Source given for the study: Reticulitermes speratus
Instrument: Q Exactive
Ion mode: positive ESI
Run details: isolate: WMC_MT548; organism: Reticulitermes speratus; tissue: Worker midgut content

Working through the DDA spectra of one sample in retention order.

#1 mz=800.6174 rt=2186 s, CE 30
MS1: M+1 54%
60.082	2
86.097	7	C5H12N+
125.000	3
162.957	4
184.074	100	C5H15NO4P+
185.077	5
339.293	2
Result: Composition C45H87NO8P+; not identified further. Estimated probability 1.00.

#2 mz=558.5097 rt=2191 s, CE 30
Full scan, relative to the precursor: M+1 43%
57.071	25	C4H9+
71.086	32	C5H11+
85.102	21	C6H13+
95.086	22	C7H11+
109.102	22	C8H13+
133.942	11
285.243	100	C17H33O3+
286.245	12
313.274	50	C19H37O3+
481.727	13
482.461	15
496.558	12
497.176	13
523.473	42	C33H63O4+ (loss of H2O + NH3)
Result: Head-group and chain ions give diacylglycerol: DG 14:0_16:0, C33H64O5, [M+NH4]+.

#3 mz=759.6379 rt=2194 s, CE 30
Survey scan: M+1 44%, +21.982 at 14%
86.097	5	C5H12N+
125.000	3
184.074	100	C5H15NO4P+
185.077	4
617.554	2
618.553	3
Result: sphingomyelin; SM 38:1;O2; C43H87N2O6P; [M+H]+.

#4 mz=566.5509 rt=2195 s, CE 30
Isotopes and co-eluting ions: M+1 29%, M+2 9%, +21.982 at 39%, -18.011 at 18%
181.047	6
221.183	5
236.238	23	C16H30N+
252.269	12	C17H34N+
264.269	100	C18H34N+
265.273	21
282.279	14
531.873	5
Result: Level 3: Cer 18:1;O2/18:0 | C36H71NO3 | [M+H]+.

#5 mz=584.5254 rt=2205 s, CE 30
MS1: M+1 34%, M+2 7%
57.034	4	C3H5O+
57.071	17	C4H9+
67.055	10	C5H7+
69.071	14	C5H9+
71.086	16	C5H11+
81.071	16	C6H9+
83.086	13	C6H11+
85.102	11	C6H13+
95.086	27	C7H11+
97.102	13	C7H13+
107.086	4
109.102	16	C8H13+
111.117	6	C8H15+
121.102	7	C9H13+
123.117	7	C9H15+
135.118	7	C10H15+
149.133	4
211.206	7	C14H27O+
229.215	5
247.243	4
265.252	6	C18H33O+
285.243	100	C17H33O3+
286.246	18
313.275	5	C19H37O3+
339.290	72	C21H39O3+
340.293	15
549.488	31	C35H65O4+ (loss of H2O + NH3)
550.490	12
Result: Lipid: DG 14:0_18:1 (C35H66O5, [M+NH4]+). Chain lengths come from the fragments; sn-positions and double-bond positions are open.

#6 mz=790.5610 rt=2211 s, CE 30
86.097	7	C5H12N+
125.000	3
184.074	100	C5H15NO4P+
185.077	18
186.078	5
Result: Likely formula C42H80NO10P ([M+H]+, ion C42H81NO10P+). Estimated probability 0.94.

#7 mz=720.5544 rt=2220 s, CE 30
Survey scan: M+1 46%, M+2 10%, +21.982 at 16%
51.970	7
57.071	38	C4H9+
67.055	11	C5H7+
71.086	35	C5H11+
81.071	34	C6H9+
83.086	20	C6H11+
85.102	28	C6H13+
95.086	36	C7H11+
97.102	14	C7H13+
100.064	8
109.102	21	C8H13+
111.119	13
123.117	13	C9H15+
239.237	12	C16H31O+
257.963	9
267.268	9
282.279	12
288.924	8
289.910	10
537.014	8
579.535	100	C37H71O4+
580.543	47
Result: Fragments are those of a phosphatidylethanolamine. Mass fits PE 34:0, C39H78NO8P, as [M+H]+.

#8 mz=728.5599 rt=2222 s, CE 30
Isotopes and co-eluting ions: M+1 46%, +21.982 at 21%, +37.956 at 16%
55.055	5	C4H7+
57.034	4
57.071	4
67.055	15	C5H7+
69.034	4
69.071	16	C5H9+
79.055	6	C6H7+
81.071	25	C6H9+
83.086	13	C6H11+
93.071	7	C7H9+
95.086	24	C7H11+
97.066	8	C6H9O+
97.102	9	C7H13+
107.086	8	C8H11+
109.102	16	C8H13+
121.102	9	C9H13+
123.117	9	C9H15+
133.102	5	C10H13+
135.117	7	C10H15+
149.133	4
161.133	5	C12H17+
263.238	4
294.316	18	C20H40N+
307.300	9	C21H39O+
337.274	100	C21H37O3+
338.277	21
392.293	18	C20H43NO4P+
393.295	3
Result: Composition C41H79NO7P+; not identified further. Estimated probability 1.00.

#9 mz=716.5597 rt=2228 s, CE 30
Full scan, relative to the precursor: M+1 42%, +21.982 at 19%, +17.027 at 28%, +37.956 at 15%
53.069	6
63.031	7
67.055	12	C5H7+
69.071	15	C5H9+
81.070	13	C6H9+
83.086	20	C6H11+
93.071	11	C7H9+
95.086	28	C7H11+
96.898	8
97.065	14	C6H9O+
107.087	10	C8H11+
109.102	9	C8H13+
135.117	18	C10H15+
189.840	10
201.185	11	C12H25O2+
280.300	14	C19H38N+
319.106	9
339.290	100	C21H39O3+
340.295	30
378.279	27	C26H36NO+
394.019	9
542.007	9
Result: Composition C40H79NO7P+; not identified further. Estimated probability 1.00.

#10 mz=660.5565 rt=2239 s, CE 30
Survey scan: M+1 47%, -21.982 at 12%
57.071	10	C4H9+
67.055	19	C5H7+
69.071	21	C5H9+
81.071	26	C6H9+
83.086	15	C6H11+
91.055	14	C7H7+
93.070	9	C7H9+
95.086	25	C7H11+
97.102	12	C7H13+
105.070	11	C8H9+
107.086	12	C8H11+
109.102	11	C8H13+
119.086	12	C9H11+
121.102	26	C9H13+
131.086	10	C10H11+
133.102	11	C10H13+
135.117	15	C10H15+
145.102	11	C11H13+
147.117	8	C11H15+
157.102	8	C12H13+
161.133	9	C12H17+
171.117	9	C13H15+
203.180	28	C15H23+
269.227	22	C20H29+
287.237	10	C20H31O+
339.290	100	C21H39O3+
340.293	19
361.272	11
Result: Likely formula C41H70O5 ([M+NH4]+, ion C41H74NO5+). Likely class: Glycerolipids. Estimated probability 0.99.

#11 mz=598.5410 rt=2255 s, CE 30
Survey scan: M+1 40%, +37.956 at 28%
57.071	23	C4H9+
69.071	22	C5H9+
76.042	13
81.071	22	C6H9+
83.087	19	C6H11+
85.102	22	C6H13+
95.086	33	C7H11+
97.102	22	C7H13+
109.102	28	C8H13+
299.258	100	C18H35O3+
300.261	19
311.257	22
339.290	60	C21H39O3+
513.175	18
563.503	66
564.506	18
580.562	18
Result: Composition C36H72NO5+; not identified further. Likely class: Glycerolipids. Estimated probability 1.00.

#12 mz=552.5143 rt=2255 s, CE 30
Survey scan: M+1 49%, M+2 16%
69.071	39	C5H9+
81.071	100	C6H9+
93.070	37	C7H9+
95.086	77	C7H11+
107.086	30	C8H11+
109.102	72	C8H13+
121.102	67	C9H13+
123.117	39	C9H15+
135.117	43	C10H15+
137.134	33	C10H17+
149.133	58	C11H17+
149.993	22
163.148	30	C12H19+
279.120	25
Result: Composition C38H66NO+; not identified further. Estimated probability 0.92.

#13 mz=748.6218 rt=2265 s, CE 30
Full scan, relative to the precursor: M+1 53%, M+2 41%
86.097	4	C5H12N+
163.985	2
184.074	100	C5H15NO4P+
185.078	4
290.250	3
316.951	3
385.395	3
409.833	3
495.279	3
631.735	3
Result: ether phosphatidylcholine; PC O-34:0; C42H86NO7P; [M+H]+. Only the total of carbons and double bonds is known.

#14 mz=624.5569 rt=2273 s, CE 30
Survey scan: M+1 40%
57.071	22	C4H9+
67.055	17	C5H7+
81.071	39	C6H9+
83.086	22	C6H11+
95.086	32	C7H11+
96.894	18
97.101	16	C7H13+
109.102	30	C8H13+
122.106	15
209.133	16	C16H17+
319.319	18
327.289	100
328.292	20
337.274	56	C21H37O3+
589.518	30
Result: Head-group and chain ions give diacylglycerol: DG 17:0_18:2, C38H70O5, [M+NH4]+.

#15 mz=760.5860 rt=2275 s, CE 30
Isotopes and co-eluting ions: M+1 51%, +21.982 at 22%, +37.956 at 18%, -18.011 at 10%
57.071	12	C4H9+
67.055	18	C5H7+
69.071	23	C5H9+
71.086	12	C5H11+
81.071	27	C6H9+
83.086	22	C6H11+
85.102	10	C6H13+
95.086	39	C7H11+
97.102	19	C7H13+
109.102	27	C8H13+
111.117	21	C8H15+
121.101	11	C9H13+
135.117	10	C10H15+
142.972	6
175.051	6	C7H12O3P+
184.074	56	C5H15NO4P+
233.147	6
265.252	8
278.066	6
299.062	18
300.064	7
301.060	8
308.295	11	C20H38NO+
361.027	8
366.420	6
444.836	6
619.567	100	C40H75O4+
620.569	40
Result: Composition C42H83NO8P+; not identified further. Likely class: Glycerophospholipids. Estimated probability 1.00.

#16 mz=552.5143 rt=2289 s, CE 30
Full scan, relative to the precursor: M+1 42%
67.055	13	C5H7+
69.071	31	C5H9+
79.055	11	C6H7+
81.071	100	C6H9+
83.086	9	C6H11+
93.071	24	C7H9+
95.086	81	C7H11+
105.070	16	C8H9+
107.086	35	C8H11+
109.102	66	C8H13+
119.086	15	C9H11+
121.101	64	C9H13+
123.117	24	C9H15+
133.101	15	C10H13+
135.117	44	C10H15+
137.133	22	C10H17+
149.133	40	C11H17+
161.133	26	C12H17+
163.149	22	C12H19+
173.133	10	C13H17+
189.163	13	C14H21+
214.050	10
402.027	11
Result: Composition C38H66NO+; not identified further. Estimated probability 0.92.

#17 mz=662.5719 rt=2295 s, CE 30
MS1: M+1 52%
69.071	33	C5H9+
83.880	21
95.086	31	C7H11+
109.102	28	C8H13+
110.006	19
135.117	26	C10H15+
234.919	20
237.807	24
339.291	100	C21H39O3+
Result: Likely formula C41H72O5 ([M+NH4]+, ion C41H76NO5+). Estimated probability 0.93.

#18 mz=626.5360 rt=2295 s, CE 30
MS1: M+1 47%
51.037	10
57.071	22	C4H9+
69.071	21	C5H9+
71.086	31	C5H11+
81.070	32	C6H9+
83.086	17	C6H11+
85.102	24	C6H13+
95.086	52	C7H11+
97.101	18	C7H13+
109.102	43	C8H13+
123.117	17	C9H15+
327.253	100	C19H35O4+
355.287	14
381.304	62
533.095	14
591.730	15
601.740	15
Result: Likely formula C37H68O6 ([M+NH4]+, ion C37H72NO6+). Estimated probability 0.95.

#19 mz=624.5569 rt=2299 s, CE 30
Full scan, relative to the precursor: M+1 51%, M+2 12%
71.086	16	C5H11+
81.071	27	C6H9+
83.086	18	C6H11+
91.056	15
95.086	26	C7H11+
109.102	16	C8H13+
123.117	16	C9H15+
185.143	15
264.121	16
327.289	100
328.293	18
337.275	70	C21H37O3+
338.276	17
589.518	26
590.521	21
Result: [M+NH4]+ of DG 17:0_18:2, C38H70O5 (rule-based lipid annotation).

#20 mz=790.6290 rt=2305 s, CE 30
67.055	5	C5H7+
71.086	5	C5H11+
81.071	8	C6H9+
83.086	4	C6H11+
86.097	7	C5H12N+
95.086	6	C7H11+
109.102	7	C8H13+
121.066	4
184.074	100	C5H15NO4P+
605.548	13
Result: Composition C44H89NO8P+; not identified further. Estimated probability 1.00.

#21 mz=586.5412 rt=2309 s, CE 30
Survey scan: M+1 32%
57.071	25	C4H9+
61.956	5
71.086	15	C5H11+
81.071	13	C6H9+
83.086	11	C6H11+
85.102	11	C6H13+
88.886	5
95.086	16	C7H11+
97.102	10	C7H13+
109.102	10	C8H13+
123.118	7	C9H15+
255.840	6
285.241	7
313.274	100	C19H37O3+
314.277	14
341.304	8
360.261	6
505.656	7
551.501	21
552.510	11
Result: Likely formula C35H68O5 ([M+NH4]+, ion C35H72NO5+). Likely class: Glycerolipids. Estimated probability 0.97.

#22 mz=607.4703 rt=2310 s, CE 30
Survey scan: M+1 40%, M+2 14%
89.061	100
116.945	44
119.141	32
133.086	61
205.063	39	C10H14KO2+
464.904	43
Result: Ion formula probably C35H68KO5+.
